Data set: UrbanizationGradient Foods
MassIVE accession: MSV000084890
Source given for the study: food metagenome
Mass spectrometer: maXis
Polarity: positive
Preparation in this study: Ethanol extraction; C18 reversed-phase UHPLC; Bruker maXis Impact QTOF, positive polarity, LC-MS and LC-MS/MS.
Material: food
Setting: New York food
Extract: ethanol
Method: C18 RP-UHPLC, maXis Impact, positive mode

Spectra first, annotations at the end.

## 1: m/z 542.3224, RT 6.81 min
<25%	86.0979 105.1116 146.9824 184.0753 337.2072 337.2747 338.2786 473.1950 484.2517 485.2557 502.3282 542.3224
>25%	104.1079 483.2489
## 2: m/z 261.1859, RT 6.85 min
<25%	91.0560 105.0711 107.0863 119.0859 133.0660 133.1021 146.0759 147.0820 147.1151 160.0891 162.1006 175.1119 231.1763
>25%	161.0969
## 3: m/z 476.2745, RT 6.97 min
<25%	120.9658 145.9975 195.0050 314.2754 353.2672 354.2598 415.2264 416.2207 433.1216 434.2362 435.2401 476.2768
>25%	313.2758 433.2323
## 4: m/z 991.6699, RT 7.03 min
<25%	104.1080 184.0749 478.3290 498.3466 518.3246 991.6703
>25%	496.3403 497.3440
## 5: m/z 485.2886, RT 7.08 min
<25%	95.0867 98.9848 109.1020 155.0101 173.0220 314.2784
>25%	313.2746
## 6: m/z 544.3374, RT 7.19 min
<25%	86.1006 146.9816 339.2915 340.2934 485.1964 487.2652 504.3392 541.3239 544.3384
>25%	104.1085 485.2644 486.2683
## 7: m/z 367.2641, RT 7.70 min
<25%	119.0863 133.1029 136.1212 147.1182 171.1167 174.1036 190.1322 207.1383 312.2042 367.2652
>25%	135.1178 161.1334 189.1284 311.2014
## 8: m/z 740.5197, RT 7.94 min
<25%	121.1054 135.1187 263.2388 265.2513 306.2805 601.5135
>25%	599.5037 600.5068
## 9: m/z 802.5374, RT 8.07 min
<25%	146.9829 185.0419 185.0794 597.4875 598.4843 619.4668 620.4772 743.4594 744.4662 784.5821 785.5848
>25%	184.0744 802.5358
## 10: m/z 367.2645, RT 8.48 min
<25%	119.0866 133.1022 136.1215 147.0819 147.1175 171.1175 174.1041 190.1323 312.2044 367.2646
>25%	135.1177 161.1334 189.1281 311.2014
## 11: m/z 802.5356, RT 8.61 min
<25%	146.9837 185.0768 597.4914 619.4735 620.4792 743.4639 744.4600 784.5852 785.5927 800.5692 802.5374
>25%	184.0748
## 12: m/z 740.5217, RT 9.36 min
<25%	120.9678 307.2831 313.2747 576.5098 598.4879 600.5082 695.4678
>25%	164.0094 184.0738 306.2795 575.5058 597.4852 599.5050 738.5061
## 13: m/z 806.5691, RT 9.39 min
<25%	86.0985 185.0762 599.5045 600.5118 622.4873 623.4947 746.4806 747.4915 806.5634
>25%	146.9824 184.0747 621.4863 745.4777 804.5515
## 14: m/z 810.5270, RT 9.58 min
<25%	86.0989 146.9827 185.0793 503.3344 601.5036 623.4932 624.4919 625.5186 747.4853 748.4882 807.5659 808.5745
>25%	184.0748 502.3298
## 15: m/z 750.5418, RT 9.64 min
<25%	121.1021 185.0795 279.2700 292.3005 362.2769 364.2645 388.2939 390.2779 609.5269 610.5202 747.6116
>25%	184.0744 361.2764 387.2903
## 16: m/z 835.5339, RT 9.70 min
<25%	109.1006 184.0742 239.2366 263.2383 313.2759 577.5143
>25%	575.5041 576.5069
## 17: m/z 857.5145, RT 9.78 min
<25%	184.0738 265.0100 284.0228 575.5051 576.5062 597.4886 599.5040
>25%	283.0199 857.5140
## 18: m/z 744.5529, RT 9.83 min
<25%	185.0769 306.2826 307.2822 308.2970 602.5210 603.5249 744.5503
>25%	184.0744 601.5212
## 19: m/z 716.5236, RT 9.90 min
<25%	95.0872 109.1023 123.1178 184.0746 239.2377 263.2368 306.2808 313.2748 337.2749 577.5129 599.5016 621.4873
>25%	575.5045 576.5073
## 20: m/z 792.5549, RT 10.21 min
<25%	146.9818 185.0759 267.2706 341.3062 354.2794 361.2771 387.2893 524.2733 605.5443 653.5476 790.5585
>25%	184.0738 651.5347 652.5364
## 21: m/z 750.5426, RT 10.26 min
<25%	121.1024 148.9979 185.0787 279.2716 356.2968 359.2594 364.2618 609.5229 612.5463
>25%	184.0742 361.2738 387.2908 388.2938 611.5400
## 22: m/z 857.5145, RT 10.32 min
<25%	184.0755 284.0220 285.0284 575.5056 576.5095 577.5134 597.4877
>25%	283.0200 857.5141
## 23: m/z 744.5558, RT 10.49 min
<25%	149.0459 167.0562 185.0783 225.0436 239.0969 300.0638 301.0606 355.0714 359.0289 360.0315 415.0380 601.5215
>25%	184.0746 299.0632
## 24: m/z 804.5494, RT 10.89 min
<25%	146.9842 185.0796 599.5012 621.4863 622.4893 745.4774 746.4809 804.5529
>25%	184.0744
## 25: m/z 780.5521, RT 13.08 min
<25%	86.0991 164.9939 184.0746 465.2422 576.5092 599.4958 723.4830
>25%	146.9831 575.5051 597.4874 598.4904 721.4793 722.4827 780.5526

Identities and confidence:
1 (542.3224): Likely formula C26H50NO7P ([M+Na]+, ion C26H50NNaO7P+). Likely class: Glycerophospholipids.
Assigned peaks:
104.1079 = C5H14NO+
146.9824 = C2H5NaO4P+
483.2489 = C23H41NaO7P+ loss of C3H9N
2 (261.1859): The ion is C17H25O2+.
Assigned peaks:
105.0711 = C8H9+
107.0863 = C8H11+
119.0859 = C9H11+
133.0660 = C9H9O+
133.1021 = C10H13+
147.0820 = C10H11O+
161.0969 = C11H13O+
231.1763 = C16H23O+ loss of CH2O
3 (476.2745): Lipid LPE 16:0 (C21H44NO7P, [M+Na]+), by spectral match. The spectrum gives chain length, not branching or attachment site. Belongs to lysophosphatidylethanolamine.
Assigned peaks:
195.0050 = C3H9NaO6P+
313.2758 = C19H37O3+
353.2672 = C19H38NaO4+
476.2768 = precursor
4 (991.6699): The ion is C48H101N2O14P2+. Likely class: Glycerophospholipids.
Assigned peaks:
104.1080 = C5H14NO+
991.6703 = precursor
5 (485.2886): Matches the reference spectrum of LPG 16:0: C22H45O9P, ion [M+H]+. (lysophosphatidylglycerol).
Assigned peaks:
109.1020 = C8H13+
173.0220 = C3H10O6P+
313.2746 = C19H37O3+
6 (544.3374): Likely formula C26H52NO7P ([M+Na]+, ion C26H52NNaO7P+). Likely class: Glycerophospholipids.
Assigned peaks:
104.1085 = C5H14NO+
339.2915 = C21H39O3+
485.2644 = C23H43NaO7P+ loss of C3H9N
544.3384 = precursor
7 (367.2641): The ion is C25H35O2+.
Assigned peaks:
119.0863 = C9H11+
133.1029 = C10H13+
135.1178 = C10H15+
147.1182 = C11H15+
161.1334 = C12H17+
189.1284 = C13H17O+
207.1383 = C13H19O2+
311.2014 = C21H27O2+ loss of C4H8
367.2652 = precursor
8 (740.5197): PE 36:4, C41H74NO8P, [M+H]+; phosphatidylethanolamine by its class-specific fragments.
Assigned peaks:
135.1187 = C10H15+
263.2388 = C18H31O+
306.2805 = C20H36NO+
9 (802.5374): The ion is C44H78NNaO8P+. Likely class: Glycerophospholipids. (p = 0.94).
Assigned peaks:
146.9829 = C2H5NaO4P+
744.4662 = C40H68NNaO8P+ loss of C4H10
802.5358 = precursor
10 (367.2645): The ion is C25H35O2+. (p = 0.92).
Assigned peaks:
119.0866 = C9H11+
133.1022 = C10H13+
135.1177 = C10H15+
147.0819 = C10H11O+
147.1175 = C11H15+
161.1334 = C12H17+
171.1175 = C13H15+
189.1281 = C13H17O+
311.2014 = C21H27O2+ loss of C4H8
367.2646 = precursor
11 (802.5356): The ion is C44H78NNaO8P+. Likely class: Glycerophospholipids. (p = 0.94).
Assigned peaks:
146.9837 = C2H5NaO4P+
743.4639 = C41H69NaO8P+ loss of C3H9N
802.5374 = precursor
12 (740.5217): The ion is C41H75NO8P+. Likely class: Glycerophospholipids. (p = 0.93).
Assigned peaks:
306.2795 = C20H36NO+
313.2747 = C19H37O3+
575.5058 = C37H67O4+
599.5050 = C39H67O4+
695.4678 = C39H68O8P+ loss of C2H7N
13 (806.5691): Likely formula C46H80NO8P ([M+H]+, ion C46H81NO8P+). Likely class: Glycerophospholipids. (p = 0.94).
Assigned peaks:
599.5045 = C39H67O4+
621.4863 = C34H70O7P+
14 (810.5270): The ion is C42H78NNaO10P+. Another ion of the same compound would help confirm this. (p = 0.90).
Assigned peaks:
146.9827 = C2H5NaO4P+
15 (750.5418): The ion is C43H77NO7P+. Likely class: Glycerophospholipids.
Assigned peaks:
279.2700 = C19H35O+
361.2764 = C23H37O3+
387.2903 = C25H39O3+
390.2779 = C20H41NO4P+
16 (835.5339): Likely formula C43H79O13P ([M+H]+, ion C43H80O13P+). Likely class: Glycerophospholipids. (p = 0.94).
Assigned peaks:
263.2383 = C18H31O+
575.5041 = C37H67O4+
17 (857.5145): Likely formula C43H79O13P ([M+Na]+, ion C43H79NaO13P+). Likely class: Glycerophospholipids. (p = 0.99).
Assigned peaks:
283.0199 = C6H13NaO9P+
599.5040 = C37H68NaO4+
857.5140 = precursor
18 (744.5529): The ion is C41H79NO8P+. Likely class: Glycerophospholipids. (p = 0.99).
Assigned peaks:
601.5212 = C39H69O4+
602.5210 = C38H68NO4+
744.5503 = precursor
19 (716.5236): The ion is C39H75NO8P+. Likely class: Glycerophospholipids.
Assigned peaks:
123.1178 = C9H15+
239.2377 = C16H31O+
306.2808 = C20H36NO+
313.2748 = C19H37O3+
337.2749 = C21H37O3+
575.5045 = C37H67O4+
621.4873 = C34H70O7P+ loss of C5H5NO
20 (792.5549): The ion is C45H79NO8P+. Likely class: Glycerophospholipids. (p = 0.97).
Assigned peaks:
361.2771 = C23H37O3+
652.5364 = C42H70NO4+
21 (750.5426): The ion is C43H77NO7P+. Likely class: Glycerophospholipids.
Assigned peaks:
121.1024 = C9H13+
279.2716 = C19H35O+
356.2968 = C24H38NO+
359.2594 = C23H35O3+
364.2618 = C18H39NO4P+
387.2908 = C25H39O3+
22 (857.5145): Likely formula C43H79O13P ([M+Na]+, ion C43H79NaO13P+). Likely class: Glycerophospholipids. (p = 0.98).
Assigned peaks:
283.0200 = C6H13NaO9P+
857.5141 = precursor
23 (744.5558): The ion is C41H79NO8P+. Likely class: Glycerophospholipids. (p = 0.94).
Assigned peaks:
149.0459 = C5H9O5+
239.0969 = C15H13NO2+•
601.5215 = C39H69O4+
24 (804.5494): The ion is C44H80NNaO8P+. Likely class: Glycerophospholipids. (p = 0.98)
25 (780.5521): The ion is C42H80NNaO8P+. Likely class: Glycerophospholipids.
Assigned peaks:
146.9831 = C2H5NaO4P+
164.9939 = C2H7NaO5P+
465.2422 = C23H39NaO6P+
721.4793 = C39H71NaO8P+ loss of C3H9N
780.5526 = precursor
